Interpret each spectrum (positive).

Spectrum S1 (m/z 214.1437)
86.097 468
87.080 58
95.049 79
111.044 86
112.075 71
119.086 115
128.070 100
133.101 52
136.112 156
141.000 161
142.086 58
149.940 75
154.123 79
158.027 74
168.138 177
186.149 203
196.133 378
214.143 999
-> Ion formula C11H20NO3+; adduct and structure open. Estimated probability 1.00. RT 2.3 min.
Peaks: 214.143 C11H20NO3+ (precursor); 196.133 C11H18NO2+ (loss of H2O); 186.149 C10H20NO2+ (loss of CO); 168.138 C10H18NO+ (loss of CH2O2); 154.123 C9H16NO+ (loss of C2H4O2); 142.086 C7H12NO2+ (loss of C4H8O); 136.112 C9H14N+ (loss of C2H6O3); 133.101 C10H13+ (loss of CH7NO3); 128.070 C6H10NO2+ (loss of C5H10O); 119.086 C9H11+ (loss of C2H9NO3); 112.075 C6H10NO+; 111.044 C6H7O2+; 95.049 C6H7O+; 87.080 C5H11O+; 86.097 C5H12N+

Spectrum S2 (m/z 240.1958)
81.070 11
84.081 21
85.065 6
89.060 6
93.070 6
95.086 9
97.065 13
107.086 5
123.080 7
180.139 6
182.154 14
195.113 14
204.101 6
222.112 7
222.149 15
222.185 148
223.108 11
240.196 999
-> Ion formula C14H26NO2+; adduct and structure open. Estimated probability 0.98. RT 2.3 min.
Peaks: 240.196 C14H26NO2+ (precursor); 222.185 C14H24NO+ (loss of H2O); 182.154 C11H20NO+ (loss of C3H6O); 180.139 C11H18NO+ (loss of C3H8O); 123.080 C8H11O+; 97.065 C6H9O+; 95.086 C7H11+; 93.070 C7H9+; 84.081 C5H10N+; 81.070 C6H9+

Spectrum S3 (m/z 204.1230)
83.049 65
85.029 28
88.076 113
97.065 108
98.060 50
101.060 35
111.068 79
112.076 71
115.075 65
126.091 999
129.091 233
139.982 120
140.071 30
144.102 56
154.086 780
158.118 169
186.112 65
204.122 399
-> Ion formula C9H18NO4+; adduct and structure open. Estimated probability 1.00. RT 2.3 min.
Peaks: 204.122 C9H18NO4+ (precursor); 186.112 C9H16NO3+ (loss of H2O); 158.118 C8H16NO2+ (loss of CH2O2); 154.086 C8H12NO2+ (loss of CH6O2); 144.102 C7H14NO2+ (loss of C2H4O2); 129.091 C7H13O2+ (loss of C2H5NO2); 126.091 C7H12NO+ (loss of C2H6O3); 115.075 C6H11O2+ (loss of C3H7NO2); 112.076 C6H10NO+ (loss of C3H8O3); 98.060 C5H8NO+; 97.065 C6H9O+; 88.076 C4H10NO+; 83.049 C5H7O+

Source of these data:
Source given for the study: environmental samples
Acquired on: Q Exactive
Run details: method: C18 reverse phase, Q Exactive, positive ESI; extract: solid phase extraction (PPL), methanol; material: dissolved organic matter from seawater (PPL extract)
Title: Lab ETNP 2017 and 2018
Keywords: DOM, marine metabolomes
